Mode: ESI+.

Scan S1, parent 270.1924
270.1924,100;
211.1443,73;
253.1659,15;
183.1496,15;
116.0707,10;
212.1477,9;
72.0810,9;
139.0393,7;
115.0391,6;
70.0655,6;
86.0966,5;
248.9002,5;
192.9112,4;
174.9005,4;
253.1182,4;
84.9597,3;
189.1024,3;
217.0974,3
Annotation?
Ion C12H24N5O2+, likely [M+H]+ of C12H23N5O2; structure open. (p = 0.94). RT = 51 s.
Structure candidates for C12H23N5O2 [M+H]+, most likely first: cyclo(L-Leu-Arg), CC(C)CC1NC(=O)C(CCCNC(=N)N)NC1=O 0.36; CCC(C)C1NC(=O)C(CCCNC(=N)N)NC1=O (in silico) 0.08; none of these 0.56
Assigned peaks: 270.1924 precursor; 253.1659 C12H21N4O2+ (NH3 lost); 211.1443 C11H19N2O2+ (CH5N3 lost); 183.1496 C10H19N2O+ (C2H5N3O lost); 116.0707 C5H10NO2+ (C7H14N4 lost); 86.0966 C5H12N+ (C7H12N4O2 lost); 72.0810 C4H10N+ (C8H14N4O2 lost); 70.0655 C4H8N+

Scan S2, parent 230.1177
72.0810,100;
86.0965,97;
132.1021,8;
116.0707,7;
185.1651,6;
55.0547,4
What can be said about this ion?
Best ion formula, uncertain: C14H16NO2+. (p = 0.82). RT = 52 s.
Assigned peaks: 116.0707 C5H10NO2+ (C9H6 lost); 72.0810 C4H10N+ (C10H6O2 lost); 55.0547 C4H7+ (C10H9NO2 lost)

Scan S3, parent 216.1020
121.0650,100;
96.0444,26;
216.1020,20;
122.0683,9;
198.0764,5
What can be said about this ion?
Ion C13H14NO2+, likely [M+H]+ of C13H13NO2; structure open. (p = 0.77). RT = 52 s.
Structure candidates for C13H14NO2 [M]+, most likely first: Oc1ccc(CC[n+]2cccc(O)c2)cc1 (in silico) 0.19; none of these 0.81
Assigned peaks: 216.1020 precursor; 121.0650 C8H9O+ (C5H5NO lost); 96.0444 C5H6NO+ (C8H8O lost)

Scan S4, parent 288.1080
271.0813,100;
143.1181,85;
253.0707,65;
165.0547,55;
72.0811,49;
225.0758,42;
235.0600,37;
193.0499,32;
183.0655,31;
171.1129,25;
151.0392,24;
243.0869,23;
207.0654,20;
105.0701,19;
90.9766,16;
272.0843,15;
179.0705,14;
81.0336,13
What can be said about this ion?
Composition C12H18NO7+; not identified further. (p = 0.99). RT = 57 s.
Assigned peaks: 271.0813 C12H15O7+ (NH3 lost); 253.0707 C12H13O6+ (H2O + NH3 lost); 243.0869 C11H15O6+ (CH3NO lost); 235.0600 C12H11O5+ (2 H2O + NH3 lost); 225.0758 C11H13O5+ (CH5NO2 lost); 207.0654 C11H11O4+ (CH7NO3 lost); 193.0499 C10H9O4+ (C2H9NO3 lost); 183.0655 C9H11O4+ (C3H7NO3 lost); 179.0705 C10H11O3+ (C2H7NO4 lost); 165.0547 C9H9O3+ (C3H9NO4 lost); 151.0392 C8H7O3+ (C4H11NO4 lost); 105.0701 C8H9+ (C4H9NO7 lost); 81.0336 C5H5O+

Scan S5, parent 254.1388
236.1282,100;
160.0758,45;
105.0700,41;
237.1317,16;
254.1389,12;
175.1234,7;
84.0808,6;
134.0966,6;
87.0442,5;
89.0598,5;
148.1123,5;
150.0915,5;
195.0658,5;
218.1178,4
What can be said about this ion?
Ion C13H20NO4+, likely [M+H]+ of C13H19NO4; structure open. (p = 0.88). RT = 58 s.
Assigned peaks: 254.1389 precursor; 236.1282 C13H18NO3+ (H2O lost); 218.1178 C13H16NO2+ (2 H2O lost); 195.0658 C10H11O4+ (C3H9N lost); 160.0758 C10H10NO+ (C3H10O3 lost); 150.0915 C9H12NO+ (C4H8O3 lost); 148.1123 C10H14N+ (C3H6O4 lost); 134.0966 C9H12N+ (C4H8O4 lost); 105.0700 C8H9+ (C5H11NO4 lost); 89.0598 C4H9O2+ (C9H11NO2 lost); 87.0442 C4H7O2+ (C9H13NO2 lost); 84.0808 C5H10N+ (C8H10O4 lost)

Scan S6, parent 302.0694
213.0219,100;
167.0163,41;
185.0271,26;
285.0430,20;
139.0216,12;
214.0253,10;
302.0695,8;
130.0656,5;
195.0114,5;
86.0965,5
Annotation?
Composition C12H16NO6S+; not identified further. (p = 0.98). RT = 65 s.
Assigned peaks: 302.0695 precursor; 285.0430 C12H13O6S+ (NH3 lost); 213.0219 C9H9O4S+ (C3H7NO2 lost); 195.0114 C9H7O3S+ (C3H9NO3 lost); 185.0271 C8H9O3S+ (C4H7NO3 lost); 167.0163 C8H7O2S+ (C4H9NO4 lost); 139.0216 C7H7OS+ (C5H9NO5 lost); 130.0656 C9H8N+ (C3H8O6S lost); 86.0965 C5H12N+

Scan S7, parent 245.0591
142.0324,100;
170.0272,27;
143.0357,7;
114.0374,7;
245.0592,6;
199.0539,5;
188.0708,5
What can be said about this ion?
Ion C9H13N2O4S+, likely [M+H]+ of C9H12N2O4S; structure open. (p = 0.96). RT = 66 s.
Structure candidates for C9H12N2O4S [M+H]+, most likely first: O=C(O)CNC(=O)C1CSC2CCC(=O)N21 (in silico) 0.13; Cc1sc(=O)n(CC(=O)NCC(=O)O)c1C 0.06; none of these 0.81
Assigned peaks: 245.0592 precursor; 199.0539 C8H11N2O2S+ (CH2O2 lost); 170.0272 C7H8NO2S+ (C2H5NO2 lost); 142.0324 C6H8NOS+ (C3H5NO3 lost); 114.0374 C5H8NS+ (C4H5NO4 lost)

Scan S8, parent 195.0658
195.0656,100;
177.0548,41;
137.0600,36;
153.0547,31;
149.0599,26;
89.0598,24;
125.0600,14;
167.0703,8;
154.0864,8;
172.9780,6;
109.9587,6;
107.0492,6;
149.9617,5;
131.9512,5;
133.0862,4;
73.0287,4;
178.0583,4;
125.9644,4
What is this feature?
Composition C10H11O4+; not identified further. (p = 0.99). RT = 70 s.
Assigned peaks: 195.0656 precursor; 177.0548 C10H9O3+ (H2O lost); 167.0703 C9H11O3+ (CO lost); 153.0547 C8H9O3+ (C2H2O lost); 149.0599 C9H9O2+ (CH2O2 lost); 137.0600 C8H9O2+ (C2H2O2 lost); 125.0600 C7H9O2+ (C3H2O2 lost); 107.0492 C7H7O+ (C3H4O3 lost); 73.0287 C3H5O2+ (C7H6O2 lost)

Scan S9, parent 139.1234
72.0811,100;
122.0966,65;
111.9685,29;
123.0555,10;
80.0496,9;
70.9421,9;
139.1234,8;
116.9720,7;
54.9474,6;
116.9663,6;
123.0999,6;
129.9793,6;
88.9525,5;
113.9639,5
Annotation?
Ion C8H15N2+, likely [M+H]+ of C8H14N2; structure open. (p = 0.91). RT = 71 s.
Structure candidates for C8H14N2 [M+H]+, most likely first: 4-pyrrol-1-ylbutan-1-amine, NCCCCn1cccc1 0.41; none of these 0.59
Assigned peaks: 139.1234 precursor; 122.0966 C8H12N+ (NH3 lost); 80.0496 C5H6N+ (C3H9N lost); 72.0811 C4H10N+ (C4H5N lost)

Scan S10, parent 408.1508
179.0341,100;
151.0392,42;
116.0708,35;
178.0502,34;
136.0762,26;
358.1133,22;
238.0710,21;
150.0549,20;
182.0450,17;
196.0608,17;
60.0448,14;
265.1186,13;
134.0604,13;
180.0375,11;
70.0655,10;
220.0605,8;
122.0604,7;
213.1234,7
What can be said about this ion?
Ion C16H26NO11+, likely [M+H]+ of C16H25NO11; structure open. (p = 0.92). RT = 71 s.
Structure candidates for C16H25NO11 [M+H]+, most likely first: COC1(C(=O)O)CC(O)C(NC(C)=O)C(C(OC(C)=O)C(O)COC(C)=O)O1 (in silico) 0.06; COC1(C(=O)O)CC(OC(C)=O)C(NC(C)=O)C(C(O)C(O)COC(C)=O)O1 0.03; COC(COC(C)=O)C(OC(C)=O)C1OC(O)(C(=O)O)CC(O)C1NC(C)=O (in silico) 0.03; none of these 0.88
Assigned peaks: 358.1133 C15H20NO9+ (CH6O2 lost); 220.0605 C11H10NO4+ (C5H16O7 lost); 196.0608 C9H10NO4+; 182.0450 C8H8NO4+; 179.0341 C9H7O4+; 178.0502 C9H8NO3+; 151.0392 C8H7O3+; 150.0549 C8H8NO2+; 136.0762 C8H10NO+; 134.0604 C8H8NO+; 122.0604 C7H8NO+; 116.0708 C5H10NO2+; 70.0655 C4H8N+; 60.0448 C2H6NO+

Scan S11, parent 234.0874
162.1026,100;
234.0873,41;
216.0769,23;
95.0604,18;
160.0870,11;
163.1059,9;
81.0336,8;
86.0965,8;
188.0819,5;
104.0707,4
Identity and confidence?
Composition C11H12N3O3+; not identified further. (p = 0.97). RT = 75 s.
Structure candidates for C11H11N3O3 [M+H]+, most likely first: O=Cc1cccn1C(Cc1cnc[nH]1)C(=O)O (in silico) 0.16; none of these 0.84
Assigned peaks: 234.0873 precursor; 216.0769 C11H10N3O2+ (H2O lost); 188.0819 C10H10N3O+ (CH2O2 lost); 162.1026 C9H12N3+ (C2O3 lost); 160.0870 C9H10N3+ (C2H2O3 lost); 95.0604 C5H7N2+ (C6H5NO3 lost); 81.0336 C5H5O+ (C6H7N3O2 lost)

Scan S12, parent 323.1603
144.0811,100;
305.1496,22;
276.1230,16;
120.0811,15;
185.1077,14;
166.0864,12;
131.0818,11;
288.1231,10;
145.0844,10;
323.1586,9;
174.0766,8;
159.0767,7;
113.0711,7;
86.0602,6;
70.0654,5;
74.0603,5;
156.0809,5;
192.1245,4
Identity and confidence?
Ion C16H23N2O5+, likely [M+H]+ of C16H22N2O5; structure open. (p = 0.97). RT = 77 s.
Assigned peaks: 323.1586 precursor; 305.1496 C16H21N2O4+ (H2O lost); 288.1231 C16H18NO4+ (H2O + NH3 lost); 276.1230 C15H18NO4+ (CH5NO lost); 185.1077 C12H13N2+ (C4H10O5 lost); 174.0766 C7H12NO4+ (C9H11NO lost); 166.0864 C9H12NO2+ (C7H11NO3 lost); 159.0767 C6H11N2O3+ (C10H12O2 lost); 156.0809 C11H10N+ (C5H13NO5 lost); 144.0811 C10H10N+ (C6H13NO5 lost); 131.0818 C5H11N2O2+ (C11H12O3 lost); 120.0811 C8H10N+; 113.0711 C5H9N2O+; 86.0602 C4H8NO+; 74.0603 C3H8NO+; 70.0654 C4H8N+

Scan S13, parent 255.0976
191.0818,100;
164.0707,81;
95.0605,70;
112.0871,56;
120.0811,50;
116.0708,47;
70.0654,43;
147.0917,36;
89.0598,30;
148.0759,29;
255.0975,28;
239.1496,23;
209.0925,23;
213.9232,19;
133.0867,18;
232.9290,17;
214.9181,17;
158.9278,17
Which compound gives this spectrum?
Composition C11H15N2O5+; not identified further. (p = 1.00). RT = 81 s.
Assigned peaks: 255.0975 precursor; 209.0925 C10H13N2O3+ (CH2O2 lost); 191.0818 C10H11N2O2+ (CH2O2 + H2O lost); 164.0707 C9H10NO2+ (C2H5NO3 lost); 148.0759 C9H10NO+ (C2H5NO4 lost); 147.0917 C9H11N2+ (C2H4O5 lost); 120.0811 C8H10N+ (C3H5NO5 lost); 116.0708 C5H10NO2+ (C6H5NO3 lost); 95.0605 C5H7N2+ (C6H8O5 lost); 89.0598 C4H9O2+ (C7H6N2O3 lost); 70.0654 C4H8N+ (C7H7NO5 lost)

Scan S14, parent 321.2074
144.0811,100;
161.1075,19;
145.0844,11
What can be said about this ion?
Composition C20H25N4+; not identified further. Class: Indoles and derivatives. (p = 1.00). RT = 87 s.
Structure candidates for C10H12N2 [2M+H]+, most likely first: Tryptamine, NCCc1c[nH]c2ccccc12 0.30; none of these 0.70
Assigned peaks: 161.1075 C10H13N2+ (C10H12N2 lost); 144.0811 C10H10N+ (C10H15N3 lost)

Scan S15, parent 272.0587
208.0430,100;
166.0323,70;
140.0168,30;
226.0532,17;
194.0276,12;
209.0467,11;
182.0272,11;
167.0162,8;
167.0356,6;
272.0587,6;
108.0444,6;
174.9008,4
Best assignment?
Ion C11H14NO5S+, likely [M+H]+ of C11H13NO5S; structure open. (p = 0.99). RT = 88 s.
Structure candidates for C11H13NO5S [M+H]+, most likely first: CC(=O)Nc1ccc(O)c(SCC(O)C(=O)O)c1 (in silico) 0.22; none of these 0.78
Assigned peaks: 272.0587 precursor; 226.0532 C10H12NO3S+ (CH2O2 lost); 208.0430 C10H10NO2S+ (CH2O2 + H2O lost); 194.0276 C9H8NO2S+ (C2H6O3 lost); 182.0272 C8H8NO2S+ (C3H6O3 lost); 167.0162 C8H7O2S+ (C3H7NO3 lost); 166.0323 C8H8NOS+ (C3H6O4 lost); 140.0168 C6H6NOS+ (C5H8O4 lost); 108.0444 C6H6NO+ (C5H8O4S lost)

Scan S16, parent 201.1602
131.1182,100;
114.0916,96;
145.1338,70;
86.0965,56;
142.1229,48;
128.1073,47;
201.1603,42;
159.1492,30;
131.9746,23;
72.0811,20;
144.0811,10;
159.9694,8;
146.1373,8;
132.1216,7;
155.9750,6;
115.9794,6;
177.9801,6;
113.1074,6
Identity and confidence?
Ion C10H21N2O2+, likely [M+H]+ of C10H20N2O2; structure open. (p = 0.98). RT = 89 s.
Assigned peaks: 201.1603 precursor; 159.1492 C8H19N2O+ (C2H2O lost); 145.1338 C7H17N2O+ (C3H4O lost); 142.1229 C8H16NO+ (C2H5NO lost); 131.1182 C6H15N2O+ (C4H6O lost); 128.1073 C7H14NO+ (C3H7NO lost); 114.0916 C6H12NO+ (C4H9NO lost); 113.1074 C6H13N2+ (C4H8O2 lost); 86.0965 C5H12N+ (C5H9NO2 lost); 72.0811 C4H10N+ (C6H11NO2 lost)

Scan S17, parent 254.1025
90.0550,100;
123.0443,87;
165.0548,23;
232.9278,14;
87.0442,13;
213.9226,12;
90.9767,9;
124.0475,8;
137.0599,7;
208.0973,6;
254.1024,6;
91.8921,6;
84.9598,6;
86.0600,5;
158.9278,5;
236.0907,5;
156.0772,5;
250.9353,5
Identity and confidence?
Ion C12H16NO5+, likely [M+H]+ of C12H15NO5; structure open. (p = 0.96). RT = 98 s.
Structure candidates for C12H15NO5 [M+H]+, most likely first: 2-[3-(3,4-dihydroxyphenyl)propanoylamino]propanoic acid, CC(NC(=O)CCc1ccc(O)c(O)c1)C(=O)O (in silico) 0.15; O=C(CCc1ccc(O)c(O)c1)N1CC(O)CO1 0.05; none of these 0.80
Assigned peaks: 254.1024 precursor; 208.0973 C11H14NO3+ (CH2O2 lost); 165.0548 C9H9O3+ (C3H7NO2 lost); 137.0599 C8H9O2+ (C4H7NO3 lost); 123.0443 C7H7O2+ (C5H9NO3 lost); 90.0550 C3H8NO2+ (C9H8O3 lost); 87.0442 C4H7O2+ (C8H9NO3 lost); 86.0600 C4H8NO+ (C8H8O4 lost)

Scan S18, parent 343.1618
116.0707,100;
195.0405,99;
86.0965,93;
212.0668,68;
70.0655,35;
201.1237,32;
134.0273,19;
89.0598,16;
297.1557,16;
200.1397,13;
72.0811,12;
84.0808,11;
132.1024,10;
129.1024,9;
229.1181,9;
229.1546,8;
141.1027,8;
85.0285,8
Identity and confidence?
Ion C14H23N4O6+, likely [M+H]+ of C14H22N4O6; structure open. (p = 0.95). RT = 98 s.
Assigned peaks: 297.1557 C13H21N4O4+ (CH2O2 lost); 229.1546 C11H21N2O3+ (C3H2N2O3 lost); 229.1181 C10H17N2O4+ (C4H6N2O2 lost); 212.0668 C8H10N3O4+ (C6H13NO2 lost); 201.1237 C9H17N2O3+ (C5H6N2O3 lost); 200.1397 C9H18N3O2+ (C5H5NO4 lost); 195.0405 C8H7N2O4+ (C6H16N2O2 lost); 141.1027 C7H13N2O+; 132.1024 C6H14NO2+; 129.1024 C6H13N2O+; 116.0707 C5H10NO2+; 89.0598 C4H9O2+; 86.0965 C5H12N+; 85.0285 C4H5O2+; 84.0808 C5H10N+; 72.0811 C4H10N+; 70.0655 C4H8N+

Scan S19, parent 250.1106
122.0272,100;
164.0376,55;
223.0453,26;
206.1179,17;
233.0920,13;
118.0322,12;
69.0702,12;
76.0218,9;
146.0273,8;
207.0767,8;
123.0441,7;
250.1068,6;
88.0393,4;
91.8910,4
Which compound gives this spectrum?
Ion C10H20NO4S+, likely [M+H]+ of C10H19NO4S; structure open. (p = 0.92). RT = 115 s.
Structure candidates for C10H19NO4S [M+H]+, most likely first: N-acetylfelinine*, CC(=O)NC(CSC(C)(C)CCO)C(=O)O 0.16; CC(=O)NC(CSCCC(C)(C)O)C(=O)O 0.04; none of these 0.80
Assigned peaks: 164.0376 C5H10NO3S+ (C5H10O lost); 146.0273 C5H8NO2S+ (C5H12O2 lost); 123.0441 C7H7O2+ (C3H13NO2S lost); 122.0272 C3H8NO2S+ (C7H12O2 lost); 118.0322 C4H8NOS+ (C6H12O3 lost); 88.0393 C3H6NO2+ (C7H14O2S lost); 76.0218 C2H6NS+ (C8H14O4 lost); 69.0702 C5H9+ (C5H11NO4S lost)

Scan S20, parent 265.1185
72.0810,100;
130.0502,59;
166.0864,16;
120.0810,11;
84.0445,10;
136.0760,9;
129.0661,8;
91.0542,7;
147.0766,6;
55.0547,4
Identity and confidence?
Composition C13H17N2O4+; not identified further. (p = 1.00). RT = 124 s.
Assigned peaks: 166.0864 C9H12NO2+ (C4H5NO2 lost); 147.0766 C5H11N2O3+ (C8H6O lost); 136.0760 C8H10NO+ (C5H7NO3 lost); 130.0502 C5H8NO3+ (C8H9NO lost); 129.0661 C5H9N2O2+ (C8H8O2 lost); 120.0810 C8H10N+ (C5H7NO4 lost); 91.0542 C7H7+ (C6H10N2O4 lost); 84.0445 C4H6NO+ (C9H11NO3 lost); 72.0810 C4H10N+ (C9H7NO4 lost); 55.0547 C4H7+

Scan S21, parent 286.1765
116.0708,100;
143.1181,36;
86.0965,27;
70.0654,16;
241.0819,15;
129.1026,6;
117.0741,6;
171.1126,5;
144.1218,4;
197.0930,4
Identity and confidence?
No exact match. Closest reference: Valylproline, CC(C)C(N)C(=O)N1CCCC1C(=O)O ([M+H]+ 215.1390), shifted by +71.0371 (+C3H5NO). So [M+H]+ of C13H23N3O4. The scaffold is a hypothesis. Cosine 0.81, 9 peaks. RT = 125 s.
Assigned peaks: 197.0930 C9H13N2O3+ (C4H11NO lost); 143.1181 C7H15N2O+ (C6H9NO3 lost); 129.1026 C6H13N2O+ (C7H11NO3 lost); 116.0708 C5H10NO2+ (C8H14N2O2 lost); 86.0965 C5H12N+; 70.0654 C4H8N+

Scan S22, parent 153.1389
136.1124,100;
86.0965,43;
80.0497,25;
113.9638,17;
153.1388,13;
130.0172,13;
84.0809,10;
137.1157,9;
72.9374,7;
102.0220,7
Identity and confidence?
Composition C9H17N2+; not identified further. Possibly formed in the source. (p = 0.98). RT = 130 s.
Assigned peaks: 153.1388 precursor; 136.1124 C9H14N+ (NH3 lost); 86.0965 C5H12N+ (C4H5N lost); 84.0809 C5H10N+ (C4H7N lost); 80.0497 C5H6N+ (C4H11N lost)

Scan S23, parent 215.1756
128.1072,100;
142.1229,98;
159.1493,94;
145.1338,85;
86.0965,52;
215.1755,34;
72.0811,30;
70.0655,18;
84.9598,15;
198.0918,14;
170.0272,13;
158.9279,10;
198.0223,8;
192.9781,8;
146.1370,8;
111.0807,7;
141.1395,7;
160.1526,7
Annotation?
Ion C11H23N2O2+, likely [M+H]+ of C11H22N2O2; structure open. (p = 0.93). RT = 133 s.
Structure candidates for C11H22N2O2 [M+H]+, most likely first: CCCC(=O)NCCCCNC(=O)CC (in silico) 0.11; N-[5-(propanoylamino)pentyl]propanamide, CCC(=O)NCCCCCNC(=O)CC 0.03; none of these 0.86
Assigned peaks: 215.1755 precursor; 159.1493 C8H19N2O+ (C3H4O lost); 145.1338 C7H17N2O+ (C4H6O lost); 142.1229 C8H16NO+ (C3H7NO lost); 141.1395 C8H17N2+ (C3H6O2 lost); 128.1072 C7H14NO+ (C4H9NO lost); 111.0807 C7H11O+ (C4H12N2O lost); 86.0965 C5H12N+ (C6H11NO2 lost); 72.0811 C4H10N+ (C7H13NO2 lost); 70.0655 C4H8N+ (C7H15NO2 lost)

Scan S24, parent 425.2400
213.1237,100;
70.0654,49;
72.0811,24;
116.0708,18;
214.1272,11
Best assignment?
Composition C20H33N4O6+; not identified further. Class: Polypeptides. (p = 0.99). RT = 135 s.
Assigned peaks: 213.1237 C10H17N2O3+; 116.0708 C5H10NO2+; 72.0811 C4H10N+; 70.0654 C4H8N+

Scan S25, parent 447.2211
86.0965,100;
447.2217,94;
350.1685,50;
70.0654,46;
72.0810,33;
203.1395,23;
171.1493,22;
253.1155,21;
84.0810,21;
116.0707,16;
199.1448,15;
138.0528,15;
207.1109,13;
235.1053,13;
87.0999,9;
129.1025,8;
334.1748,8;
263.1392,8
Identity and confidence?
Ion C20H32N4NaO6+, likely [M+Na]+ of C20H32N4O6; structure open. (p = 0.90). RT = 135 s.
Structure candidates for C20H32N4O6 [M+Na]+, most likely first: CC(=O)NC(C)C(=O)NC(C(=O)N1CCCC1C(=O)N1CCCC1C(=O)O)C(C)C (in silico) 0.11; none of these 0.89
Assigned peaks: 447.2217 precursor; 350.1685 C15H25N3NaO5+ (C5H7NO lost); 334.1748 C15H25N3NaO4+ (C5H7NO2 lost); 263.1392 C14H19N2O3+ (C6H13N2NaO3 lost); 235.1053 C10H16N2NaO3+; 207.1109 C9H16N2NaO2+; 203.1395 C9H19N2O3+; 199.1448 C10H19N2O2+; 171.1493 C9H19N2O+; 138.0528 C5H9NNaO2+; 129.1025 C6H13N2O+; 116.0707 C5H10NO2+; 86.0965 C5H12N+; 84.0810 C5H10N+; 72.0810 C4H10N+; 70.0654 C4H8N+

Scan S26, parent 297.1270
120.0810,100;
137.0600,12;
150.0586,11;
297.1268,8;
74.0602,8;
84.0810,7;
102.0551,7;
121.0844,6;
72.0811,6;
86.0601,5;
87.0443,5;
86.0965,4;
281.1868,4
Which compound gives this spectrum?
Formula C14H20N2O3S, ion [M+H]+. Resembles H-Phe-Met-OH (CSCCC(NC(=O)C(N)Cc1ccccc1)C(=O)O) but not peak for peak; possibly an isomer. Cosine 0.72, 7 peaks. RT = 135 s.
Assigned peaks: 297.1268 precursor; 150.0586 C5H12NO2S+ (C9H9NO lost); 120.0810 C8H10N+ (C6H11NO3S lost); 86.0965 C5H12N+; 84.0810 C5H10N+; 72.0811 C4H10N+

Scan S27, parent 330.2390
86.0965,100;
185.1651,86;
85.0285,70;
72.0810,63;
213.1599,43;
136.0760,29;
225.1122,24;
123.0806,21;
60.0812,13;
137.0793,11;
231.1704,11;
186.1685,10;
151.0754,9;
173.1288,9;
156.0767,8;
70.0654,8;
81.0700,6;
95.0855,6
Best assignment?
Ion C16H32N3O4+, likely [M+H]+ of C16H31N3O4; structure open. (p = 0.97). RT = 142 s.
Structure candidates for C16H31N3O4 [M+H]+, most likely first: Ile-Val-Val, CCC(C)C(N)C(=O)NC(C(=O)NC(C(=O)O)C(C)C)C(C)C 0.05; Leu-Val-Val, CC(C)CC(N)C(=O)NC(C(=O)NC(C(=O)O)C(C)C)C(C)C 0.05; none of these 0.90
Assigned peaks: 231.1704 C11H23N2O3+ (C5H9NO lost); 213.1599 C11H21N2O2+ (C5H11NO2 lost); 185.1651 C10H21N2O+ (C6H11NO3 lost); 173.1288 C8H17N2O2+ (C8H15NO2 lost); 156.0767 C6H10N3O2+ (C10H22O2 lost); 151.0754 C9H11O2+ (C7H21N3O2 lost); 136.0760 C8H10NO+ (C8H22N2O3 lost); 123.0806 C8H11O+; 95.0855 C7H11+; 86.0965 C5H12N+; 85.0285 C4H5O2+; 81.0700 C6H9+; 72.0810 C4H10N+; 70.0654 C4H8N+; 60.0812 C3H10N+

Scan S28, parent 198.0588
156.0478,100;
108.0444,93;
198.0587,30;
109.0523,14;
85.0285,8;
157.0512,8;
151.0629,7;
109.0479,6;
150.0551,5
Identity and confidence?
Composition C9H12NO2S+; not identified further. (p = 1.00). RT = 143 s.
Assigned peaks: 198.0587 precursor; 156.0478 C7H10NOS+ (C2H2O lost); 150.0551 C8H8NO2+ (CH4S lost); 109.0523 C6H7NO+•; 108.0444 C6H6NO+ (C3H6OS lost); 85.0285 C4H5O2+ (C5H7NS lost)

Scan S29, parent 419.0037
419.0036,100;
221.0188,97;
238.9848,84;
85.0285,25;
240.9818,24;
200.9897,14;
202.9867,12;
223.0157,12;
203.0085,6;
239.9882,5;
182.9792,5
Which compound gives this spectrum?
Level 3: C12H19Cl3O8 | [M+Na]+ | Sucralose or isomer | OCC1OC(OC2(CCl)OC(CCl)C(O)C2O)C(O)C(O)C1Cl. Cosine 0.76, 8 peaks. RT = 144 s.
Assigned peaks: 419.0036 precursor; 238.9848 C6H10Cl2NaO4+ (C6H9ClO4 lost); 221.0188 C6H11ClNaO5+ (C6H8Cl2O3 lost); 203.0085 C6H9ClNaO4+; 85.0285 C4H5O2+

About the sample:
Source: Homo sapiens
Acquired on: Q Exactive
Preparation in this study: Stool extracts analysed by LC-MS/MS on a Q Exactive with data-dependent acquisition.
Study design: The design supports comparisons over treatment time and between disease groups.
Time: week 2
Clinical group: ulcerative colitis
Material: feces
Title: Untargeted Metabolomics Samples UCSD
Keywords: untargeted metabolomics, LCMS
